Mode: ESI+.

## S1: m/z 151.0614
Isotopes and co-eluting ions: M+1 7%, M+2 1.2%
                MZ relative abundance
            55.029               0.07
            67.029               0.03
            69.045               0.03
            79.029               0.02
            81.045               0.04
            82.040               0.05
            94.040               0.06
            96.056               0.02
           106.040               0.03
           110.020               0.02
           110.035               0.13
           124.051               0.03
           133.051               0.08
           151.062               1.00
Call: The ion is C6H7N4O+. Class: Imidazopyrimidines. Estimated probability 1.00. RT 6.2 min. CE 53.
Annotated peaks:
- m/z 151.062 precursor
- m/z 133.051 C6H5N4+
- m/z 124.051 C5H6N3O+
- m/z 110.035 C4H4N3O+
- m/z 106.040 C5H4N3+
- m/z 96.056 C4H6N3+
- m/z 94.040 C4H4N3+
- m/z 82.040 C3H4N3+
- m/z 81.045 C4H5N2+
- m/z 79.029 C4H3N2+
- m/z 69.045 C3H5N2+
- m/z 67.029 C3H3N2+
- m/z 55.029 C2H3N2+

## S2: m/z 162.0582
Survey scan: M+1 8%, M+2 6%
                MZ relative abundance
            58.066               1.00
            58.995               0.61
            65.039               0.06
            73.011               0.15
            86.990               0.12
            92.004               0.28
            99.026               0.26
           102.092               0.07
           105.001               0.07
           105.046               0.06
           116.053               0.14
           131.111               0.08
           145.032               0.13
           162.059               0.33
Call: The ion is C6H12NO2S+. Class: Carboxylic acids and derivatives. Estimated probability 1.00. RT 6.1 min. CE 53.
Annotated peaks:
- m/z 162.059 precursor
- m/z 145.032 C6H9O2S+
- m/z 116.053 C5H10NS+
- m/z 105.001 C3H5O2S+
- m/z 102.092 C5H12NO+
- m/z 99.026 C5H7S+
- m/z 86.990 C3H3OS+
- m/z 73.011 C3H5S+
- m/z 65.039 C5H5+
- m/z 58.995 C2H3S+
- m/z 58.066 C3H8N+

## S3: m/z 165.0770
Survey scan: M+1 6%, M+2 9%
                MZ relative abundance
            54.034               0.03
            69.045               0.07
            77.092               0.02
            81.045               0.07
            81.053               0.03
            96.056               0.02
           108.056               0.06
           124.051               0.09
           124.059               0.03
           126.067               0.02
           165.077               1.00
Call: The ion is C7H9N4O+. Class: Imidazopyrimidines. Estimated probability 1.00. RT 6.4 min. CE 53.
Annotated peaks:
- m/z 165.077 precursor
- m/z 126.067 C5H8N3O+
- m/z 124.051 C5H6N3O+
- m/z 108.056 C5H6N3+
- m/z 96.056 C4H6N3+
- m/z 81.045 C4H5N2+
- m/z 69.045 C3H5N2+
- m/z 54.034 C3H4N+

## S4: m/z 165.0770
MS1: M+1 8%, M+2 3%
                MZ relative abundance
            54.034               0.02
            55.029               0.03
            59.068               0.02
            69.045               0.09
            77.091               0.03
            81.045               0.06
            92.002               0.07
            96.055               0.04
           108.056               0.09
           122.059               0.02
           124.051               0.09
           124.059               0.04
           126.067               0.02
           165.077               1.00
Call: The ion is C7H9N4O+. Estimated probability 0.96. RT 6.0 min. CE 53.
Annotated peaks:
- m/z 165.077 precursor
- m/z 126.067 C5H8N3O+
- m/z 124.051 C5H6N3O+
- m/z 122.059 C5H6N4+•
- m/z 108.056 C5H6N3+
- m/z 96.055 C4H6N3+
- m/z 81.045 C4H5N2+
- m/z 69.045 C3H5N2+
- m/z 55.029 C2H3N2+
- m/z 54.034 C3H4N+

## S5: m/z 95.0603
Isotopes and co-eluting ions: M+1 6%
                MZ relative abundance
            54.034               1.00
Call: The ion is C5H7N2+. Estimated probability 1.00. RT 5.7 min. CE 53.
Annotated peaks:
- m/z 54.034 C3H4N+

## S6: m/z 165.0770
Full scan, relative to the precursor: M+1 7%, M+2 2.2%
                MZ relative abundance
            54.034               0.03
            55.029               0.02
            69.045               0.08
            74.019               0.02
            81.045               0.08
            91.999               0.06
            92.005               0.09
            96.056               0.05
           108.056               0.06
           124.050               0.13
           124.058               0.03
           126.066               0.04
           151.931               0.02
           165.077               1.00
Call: The ion is C7H9N4O+. Class: Imidazopyrimidines. Estimated probability 1.00. RT 6.8 min. CE 53.
Annotated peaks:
- m/z 165.077 precursor
- m/z 126.066 C5H8N3O+
- m/z 124.050 C5H6N3O+
- m/z 108.056 C5H6N3+
- m/z 96.056 C4H6N3+
- m/z 81.045 C4H5N2+
- m/z 69.045 C3H5N2+
- m/z 55.029 C2H3N2+
- m/z 54.034 C3H4N+

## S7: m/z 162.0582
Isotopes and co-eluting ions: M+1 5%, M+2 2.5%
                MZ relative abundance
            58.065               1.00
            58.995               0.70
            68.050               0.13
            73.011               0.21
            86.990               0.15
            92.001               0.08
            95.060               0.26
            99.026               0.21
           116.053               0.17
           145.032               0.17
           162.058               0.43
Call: The ion is C6H12NO2S+. Class: Carboxylic acids and derivatives. Estimated probability 1.00. RT 5.7 min. CE 53.
Annotated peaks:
- m/z 162.058 precursor
- m/z 145.032 C6H9O2S+
- m/z 116.053 C5H10NS+
- m/z 99.026 C5H7S+
- m/z 86.990 C3H3OS+
- m/z 73.011 C3H5S+
- m/z 68.050 C4H6N+
- m/z 58.995 C2H3S+
- m/z 58.065 C3H8N+

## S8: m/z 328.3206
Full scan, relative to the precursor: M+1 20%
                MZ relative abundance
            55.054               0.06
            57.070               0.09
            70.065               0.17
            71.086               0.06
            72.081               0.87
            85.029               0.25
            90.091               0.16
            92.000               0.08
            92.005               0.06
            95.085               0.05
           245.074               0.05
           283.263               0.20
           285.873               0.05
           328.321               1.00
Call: Likely formula C20H41NO2 ([M+H]+, ion C20H42NO2+). Class: Fatty Acyls. Estimated probability 0.94. RT 6.0 min. CE 53.
Annotated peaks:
- m/z 328.321 precursor
- m/z 283.263 C18H35O2+
- m/z 95.085 C7H11+
- m/z 90.091 C4H12NO+
- m/z 85.029 C4H5O2+
- m/z 72.081 C4H10N+
- m/z 71.086 C5H11+
- m/z 70.065 C4H8N+
- m/z 57.070 C4H9+
- m/z 55.054 C4H7+
Ranked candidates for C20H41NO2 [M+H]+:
- 2-(dimethylamino)ethyl hexadecanoate, CCCCCCCCCCCCCCCC(=O)OCCN(C)C, p=0.16
- 1-(dimethylamino)ethyl hexadecanoate, CCCCCCCCCCCCCCCC(=O)OC(C)N(C)C, p=0.09
- something else, p=0.75

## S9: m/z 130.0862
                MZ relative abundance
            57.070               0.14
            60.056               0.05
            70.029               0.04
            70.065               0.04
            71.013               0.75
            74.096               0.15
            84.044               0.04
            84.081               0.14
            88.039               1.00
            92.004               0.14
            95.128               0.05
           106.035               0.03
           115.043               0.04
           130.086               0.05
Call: Likely formula C6H11NO2 ([M+H]+, ion C6H12NO2+). Estimated probability 0.93. RT 5.8 min. CE 53.
Annotated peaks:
- m/z 130.086 precursor
- m/z 88.039 C3H6NO2+
- m/z 84.081 C5H10N+
- m/z 74.096 C4H12N+
- m/z 71.013 C3H3O2+
- m/z 70.065 C4H8N+
- m/z 57.070 C4H9+
Ranked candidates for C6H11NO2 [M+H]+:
- CC(C)NC(=O)C=CO (in silico), p=0.09
- 3-propoxyprop-2-enamide, CCCOC=CC(N)=O, p=0.03
- 3-hydroxy-N-propylprop-2-enamide, CCCNC(=O)C=CO, p=0.03
- something else, p=0.85

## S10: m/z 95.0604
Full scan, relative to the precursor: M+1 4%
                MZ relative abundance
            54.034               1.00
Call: The ion is C5H7N2+. Possibly formed in the source. Estimated probability 1.00. RT 6.9 min. CE 53.
Annotated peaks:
- m/z 54.034 C3H4N+

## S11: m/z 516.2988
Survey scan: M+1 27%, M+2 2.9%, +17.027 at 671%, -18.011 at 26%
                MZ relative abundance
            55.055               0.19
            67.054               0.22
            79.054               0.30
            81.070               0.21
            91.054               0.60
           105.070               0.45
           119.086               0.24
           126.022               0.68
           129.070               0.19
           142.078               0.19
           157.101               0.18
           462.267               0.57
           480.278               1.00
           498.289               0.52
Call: The ion is C26H46NO7S+. Class: Steroids and steroid derivatives. Estimated probability 1.00. RT 6.9 min. CE 53.
Annotated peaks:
- m/z 498.289 C26H44NO6S+
- m/z 480.278 C26H42NO5S+
- m/z 462.267 C26H40NO4S+
- m/z 157.101 C12H13+
- m/z 142.078 C11H10+•
- m/z 129.070 C10H9+
- m/z 126.022 C2H8NO3S+
- m/z 119.086 C9H11+
- m/z 105.070 C8H9+
- m/z 91.054 C7H7+
- m/z 81.070 C6H9+
- m/z 79.054 C6H7+
- m/z 67.054 C5H7+
- m/z 55.055 C4H7+

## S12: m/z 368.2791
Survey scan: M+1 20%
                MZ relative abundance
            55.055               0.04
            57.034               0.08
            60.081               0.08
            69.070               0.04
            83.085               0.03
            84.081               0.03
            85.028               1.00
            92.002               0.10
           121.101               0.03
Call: The ion is C21H38NO4+. Class: Fatty Acyls. Estimated probability 1.00. RT 5.8 min. CE 53.
Annotated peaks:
- m/z 85.028 C4H5O2+
- m/z 60.081 C3H10N+
- m/z 57.034 C3H5O+
- m/z 55.055 C4H7+

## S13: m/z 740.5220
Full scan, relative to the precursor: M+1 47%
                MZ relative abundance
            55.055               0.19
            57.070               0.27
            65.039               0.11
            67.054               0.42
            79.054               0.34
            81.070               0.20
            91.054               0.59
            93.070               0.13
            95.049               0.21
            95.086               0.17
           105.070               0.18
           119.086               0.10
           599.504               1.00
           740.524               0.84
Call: Lipid: PE 36:4 (C41H74NO8P, [M+H]+). RT 6.6 min. CE 53.
Annotated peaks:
- m/z 740.524 precursor
- m/z 599.504 C39H67O4+
- m/z 119.086 C9H11+
- m/z 105.070 C8H9+
- m/z 95.086 C7H11+
- m/z 95.049 C6H7O+
- m/z 93.070 C7H9+
- m/z 91.054 C7H7+
- m/z 81.070 C6H9+
- m/z 79.054 C6H7+
- m/z 67.054 C5H7+
- m/z 65.039 C5H5+
- m/z 57.070 C4H9+
- m/z 55.055 C4H7+

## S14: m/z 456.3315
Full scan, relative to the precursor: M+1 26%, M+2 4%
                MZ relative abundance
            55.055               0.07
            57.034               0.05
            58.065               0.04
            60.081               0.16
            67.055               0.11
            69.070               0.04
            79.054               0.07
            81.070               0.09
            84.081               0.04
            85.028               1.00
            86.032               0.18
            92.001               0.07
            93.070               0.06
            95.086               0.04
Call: [M+H]+ of CAR 18:2;O2, C25H45NO6 (rule-based lipid annotation). RT 6.3 min. CE 53.
Annotated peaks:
- m/z 95.086 C7H11+
- m/z 93.070 C7H9+
- m/z 85.028 C4H5O2+
- m/z 84.081 C5H10N+
- m/z 81.070 C6H9+
- m/z 79.054 C6H7+
- m/z 69.070 C5H9+
- m/z 67.055 C5H7+
- m/z 60.081 C3H10N+
- m/z 58.065 C3H8N+
- m/z 57.034 C3H5O+
- m/z 55.055 C4H7+

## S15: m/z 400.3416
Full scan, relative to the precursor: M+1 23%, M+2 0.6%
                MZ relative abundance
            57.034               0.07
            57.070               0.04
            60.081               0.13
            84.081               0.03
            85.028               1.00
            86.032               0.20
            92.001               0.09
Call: The ion is C23H46NO4+. Class: Fatty Acyls. Estimated probability 1.00. RT 5.7 min. CE 53.
Annotated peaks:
- m/z 85.028 C4H5O2+
- m/z 60.081 C3H10N+
- m/z 57.070 C4H9+
- m/z 57.034 C3H5O+

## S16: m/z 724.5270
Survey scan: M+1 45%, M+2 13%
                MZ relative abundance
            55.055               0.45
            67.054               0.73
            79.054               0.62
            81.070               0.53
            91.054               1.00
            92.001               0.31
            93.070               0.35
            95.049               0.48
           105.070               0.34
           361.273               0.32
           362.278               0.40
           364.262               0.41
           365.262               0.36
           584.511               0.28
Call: The ion is C41H75NO7P+. Class: Glycerophospholipids. Estimated probability 0.96. RT 6.6 min. CE 53.
Annotated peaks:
- m/z 364.262 C18H39NO4P+
- m/z 105.070 C8H9+
- m/z 95.049 C6H7O+
- m/z 93.070 C7H9+
- m/z 91.054 C7H7+
- m/z 81.070 C6H9+
- m/z 79.054 C6H7+
- m/z 67.054 C5H7+
- m/z 55.055 C4H7+

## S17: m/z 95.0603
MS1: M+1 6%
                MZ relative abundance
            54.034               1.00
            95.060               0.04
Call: The ion is C5H7N2+. Estimated probability 1.00. RT 6.1 min. CE 53.
Annotated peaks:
- m/z 95.060 precursor
- m/z 54.034 C3H4N+

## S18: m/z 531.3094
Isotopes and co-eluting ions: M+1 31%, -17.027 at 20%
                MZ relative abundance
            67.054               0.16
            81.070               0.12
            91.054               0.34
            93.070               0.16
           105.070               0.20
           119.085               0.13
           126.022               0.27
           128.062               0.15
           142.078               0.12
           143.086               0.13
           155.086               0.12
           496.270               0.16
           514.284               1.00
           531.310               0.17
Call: Ion formula probably C26H47N2O7S+. This ion alone may not settle the call. Estimated probability 0.57. RT 5.6 min. CE 53.
Annotated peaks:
- m/z 531.310 precursor
- m/z 514.284 C26H44NO7S+
- m/z 155.086 C12H11+
- m/z 143.086 C11H11+
- m/z 142.078 C11H10+•
- m/z 128.062 C10H8+•
- m/z 126.022 C2H8NO3S+
- m/z 119.085 C9H11+
- m/z 105.070 C8H9+
- m/z 93.070 C7H9+
- m/z 91.054 C7H7+
- m/z 81.070 C6H9+
- m/z 67.054 C5H7+

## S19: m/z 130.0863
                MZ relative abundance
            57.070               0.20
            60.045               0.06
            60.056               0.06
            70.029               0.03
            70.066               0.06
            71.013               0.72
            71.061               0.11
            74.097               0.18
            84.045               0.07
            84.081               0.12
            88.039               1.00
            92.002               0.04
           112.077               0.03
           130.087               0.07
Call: The ion is C6H12NO2+. Possibly formed in the source. Estimated probability 1.00. RT 6.2 min. CE 53.
Annotated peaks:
- m/z 130.087 precursor
- m/z 88.039 C3H6NO2+
- m/z 84.081 C5H10N+
- m/z 84.045 C4H6NO+
- m/z 74.097 C4H12N+
- m/z 71.013 C3H3O2+
- m/z 70.066 C4H8N+
- m/z 60.045 C2H6NO+
- m/z 57.070 C4H9+

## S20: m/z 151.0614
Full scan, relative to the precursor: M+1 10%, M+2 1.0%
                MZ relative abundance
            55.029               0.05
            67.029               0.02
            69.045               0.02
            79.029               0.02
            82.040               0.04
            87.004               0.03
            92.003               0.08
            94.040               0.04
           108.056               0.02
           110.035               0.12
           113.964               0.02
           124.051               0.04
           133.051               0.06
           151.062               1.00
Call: The ion is C6H7N4O+. Class: Imidazopyrimidines. Estimated probability 1.00. RT 6.6 min. CE 53.
Annotated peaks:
- m/z 151.062 precursor
- m/z 133.051 C6H5N4+
- m/z 124.051 C5H6N3O+
- m/z 110.035 C4H4N3O+
- m/z 108.056 C5H6N3+
- m/z 94.040 C4H4N3+
- m/z 82.040 C3H4N3+
- m/z 79.029 C4H3N2+
- m/z 69.045 C3H5N2+
- m/z 67.029 C3H3N2+
- m/z 55.029 C2H3N2+

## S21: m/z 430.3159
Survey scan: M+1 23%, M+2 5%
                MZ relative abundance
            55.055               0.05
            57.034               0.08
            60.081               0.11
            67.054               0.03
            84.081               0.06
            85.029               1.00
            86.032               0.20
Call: Lipid: CAR 16:1;O2 (C23H43NO6, [M+H]+). RT 6.3 min. CE 53.
Annotated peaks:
- m/z 85.029 C4H5O2+
- m/z 84.081 C5H10N+
- m/z 60.081 C3H10N+
- m/z 57.034 C3H5O+
- m/z 55.055 C4H7+

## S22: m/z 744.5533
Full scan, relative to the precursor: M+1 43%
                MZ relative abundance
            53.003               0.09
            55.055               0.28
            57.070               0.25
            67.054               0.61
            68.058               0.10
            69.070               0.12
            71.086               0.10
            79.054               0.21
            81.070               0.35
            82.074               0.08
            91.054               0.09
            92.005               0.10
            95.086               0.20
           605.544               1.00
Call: The ion is C41H79NO8P+. Class: Glycerophospholipids. Estimated probability 0.92. RT 6.8 min. CE 53.
Annotated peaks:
- m/z 95.086 C7H11+
- m/z 91.054 C7H7+
- m/z 81.070 C6H9+
- m/z 79.054 C6H7+
- m/z 71.086 C5H11+
- m/z 69.070 C5H9+
- m/z 67.054 C5H7+
- m/z 57.070 C4H9+
- m/z 55.055 C4H7+
- m/z 53.003 C3HO+

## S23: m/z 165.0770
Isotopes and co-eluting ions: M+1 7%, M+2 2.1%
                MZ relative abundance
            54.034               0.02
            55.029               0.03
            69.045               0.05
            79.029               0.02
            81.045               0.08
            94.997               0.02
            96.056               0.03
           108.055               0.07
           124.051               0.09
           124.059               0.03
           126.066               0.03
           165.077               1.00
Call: The ion is C7H9N4O+. Class: Imidazopyrimidines. Estimated probability 1.00. RT 5.6 min. CE 53.
Annotated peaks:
- m/z 165.077 precursor
- m/z 126.066 C5H8N3O+
- m/z 124.051 C5H6N3O+
- m/z 108.055 C5H6N3+
- m/z 96.056 C4H6N3+
- m/z 81.045 C4H5N2+
- m/z 79.029 C4H3N2+
- m/z 69.045 C3H5N2+
- m/z 55.029 C2H3N2+
- m/z 54.034 C3H4N+

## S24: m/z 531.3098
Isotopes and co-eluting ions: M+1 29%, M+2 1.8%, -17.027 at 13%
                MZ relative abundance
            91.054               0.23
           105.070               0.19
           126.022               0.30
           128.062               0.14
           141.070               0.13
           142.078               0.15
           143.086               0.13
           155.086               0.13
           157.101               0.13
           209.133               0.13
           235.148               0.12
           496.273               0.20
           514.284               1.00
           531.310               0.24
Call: Ion formula probably C26H47N2O7S+. This ion alone may not settle the call. Estimated probability 0.63. RT 6.0 min. CE 53.
Annotated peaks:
- m/z 531.310 precursor
- m/z 514.284 C26H44NO7S+
- m/z 496.273 C26H42NO6S+
- m/z 157.101 C12H13+
- m/z 155.086 C12H11+
- m/z 143.086 C11H11+
- m/z 142.078 C11H10+•
- m/z 141.070 C11H9+
- m/z 128.062 C10H8+•
- m/z 126.022 C2H8NO3S+
- m/z 105.070 C8H9+
- m/z 91.054 C7H7+

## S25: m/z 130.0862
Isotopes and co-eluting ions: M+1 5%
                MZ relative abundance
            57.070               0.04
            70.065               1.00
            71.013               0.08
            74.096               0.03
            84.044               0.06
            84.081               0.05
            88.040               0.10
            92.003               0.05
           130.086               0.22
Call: The ion is C6H12NO2+. Possibly formed in the source. Estimated probability 1.00. RT 6.7 min. CE 53.
Annotated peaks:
- m/z 130.086 precursor
- m/z 88.040 C3H6NO2+
- m/z 84.081 C5H10N+
- m/z 84.044 C4H6NO+
- m/z 71.013 C3H3O2+
- m/z 70.065 C4H8N+

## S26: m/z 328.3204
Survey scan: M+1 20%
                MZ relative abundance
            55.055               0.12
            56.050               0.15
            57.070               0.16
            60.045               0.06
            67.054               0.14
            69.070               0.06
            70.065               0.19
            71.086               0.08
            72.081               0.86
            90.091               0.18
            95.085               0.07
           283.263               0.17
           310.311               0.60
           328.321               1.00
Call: Likely formula C20H41NO2 ([M+H]+, ion C20H42NO2+). Class: Fatty Acyls. Estimated probability 0.96. RT 6.4 min. CE 53.
Annotated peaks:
- m/z 328.321 precursor
- m/z 310.311 C20H40NO+
- m/z 283.263 C18H35O2+
- m/z 95.085 C7H11+
- m/z 90.091 C4H12NO+
- m/z 72.081 C4H10N+
- m/z 71.086 C5H11+
- m/z 70.065 C4H8N+
- m/z 69.070 C5H9+
- m/z 67.054 C5H7+
- m/z 60.045 C2H6NO+
- m/z 57.070 C4H9+
- m/z 56.050 C3H6N+
- m/z 55.055 C4H7+
Ranked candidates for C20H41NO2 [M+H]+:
- N-ethyl-N-(2-hydroxyethyl)hexadecanamide, CCCCCCCCCCCCCCCC(=O)N(CC)CCO, p=0.25
- 1-(dimethylamino)ethyl hexadecanoate, CCCCCCCCCCCCCCCC(=O)OC(C)N(C)C, p=0.14
- N-(4-hydroxybutyl)hexadecanamide, CCCCCCCCCCCCCCCC(=O)NCCCCO, p=0.04
- (2-amino-2-methylpropyl) hexadecanoate, CCCCCCCCCCCCCCCC(=O)OCC(C)(C)N, p=0.03
- 2-(dimethylamino)ethyl hexadecanoate, CCCCCCCCCCCCCCCC(=O)OCCN(C)C, p=0.03
- something else, p=0.51

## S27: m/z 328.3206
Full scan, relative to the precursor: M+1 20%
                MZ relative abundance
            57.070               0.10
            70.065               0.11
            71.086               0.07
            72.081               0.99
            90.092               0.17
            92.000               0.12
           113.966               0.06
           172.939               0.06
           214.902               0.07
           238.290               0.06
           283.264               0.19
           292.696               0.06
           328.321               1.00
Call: Likely formula C20H41NO2 ([M+H]+, ion C20H42NO2+). Class: Fatty Acyls. Estimated probability 0.96. RT 6.8 min. CE 53.
Annotated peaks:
- m/z 328.321 precursor
- m/z 283.264 C18H35O2+
- m/z 90.092 C4H12NO+
- m/z 72.081 C4H10N+
- m/z 71.086 C5H11+
- m/z 70.065 C4H8N+
- m/z 57.070 C4H9+
Ranked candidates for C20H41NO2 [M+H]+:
- 2-(dimethylamino)ethyl hexadecanoate, CCCCCCCCCCCCCCCC(=O)OCCN(C)C, p=0.16
- 1-(dimethylamino)ethyl hexadecanoate, CCCCCCCCCCCCCCCC(=O)OC(C)N(C)C, p=0.09
- something else, p=0.75

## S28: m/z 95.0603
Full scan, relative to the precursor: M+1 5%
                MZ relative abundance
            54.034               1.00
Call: The ion is C5H7N2+. Possibly formed in the source. Estimated probability 1.00. RT 6.5 min. CE 53.
Annotated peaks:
- m/z 54.034 C3H4N+

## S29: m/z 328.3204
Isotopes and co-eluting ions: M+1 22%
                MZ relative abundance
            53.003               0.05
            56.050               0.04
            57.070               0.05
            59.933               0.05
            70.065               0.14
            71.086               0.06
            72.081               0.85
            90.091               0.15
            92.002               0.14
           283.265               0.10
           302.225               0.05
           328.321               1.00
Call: Likely formula C20H41NO2 ([M+H]+, ion C20H42NO2+). Class: Fatty Acyls. Estimated probability 0.97. RT 5.6 min. CE 53.
Annotated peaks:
- m/z 328.321 precursor
- m/z 90.091 C4H12NO+
- m/z 72.081 C4H10N+
- m/z 71.086 C5H11+
- m/z 70.065 C4H8N+
- m/z 57.070 C4H9+
- m/z 56.050 C3H6N+
- m/z 53.003 C3HO+
Ranked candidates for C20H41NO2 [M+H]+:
- 2-(dimethylamino)ethyl hexadecanoate, CCCCCCCCCCCCCCCC(=O)OCCN(C)C, p=0.16
- 1-(dimethylamino)ethyl hexadecanoate, CCCCCCCCCCCCCCCC(=O)OC(C)N(C)C, p=0.09
- something else, p=0.75

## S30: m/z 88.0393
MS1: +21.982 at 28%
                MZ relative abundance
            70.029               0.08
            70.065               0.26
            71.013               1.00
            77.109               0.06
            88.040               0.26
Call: The ion is C3H6NO2+. Estimated probability 1.00. RT 6.1 min. CE 53.
Annotated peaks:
- m/z 88.040 precursor
- m/z 71.013 C3H3O2+
- m/z 70.029 C3H4NO+

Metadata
Organism: Mus musculus
Mass spectrometer: Thermo Q Exactive Orbitrap
Time: 4 h after injection
Treatment: intracerebroventricular leptin
Dose: 3 µg per mouse
Material: duodenum intestinal content
Sample: treatment group: Leptin; chromatography: HILIC; Merck SeQuant ZIC-HILIC (150 x 2.1 mm, 5 µm)
Study: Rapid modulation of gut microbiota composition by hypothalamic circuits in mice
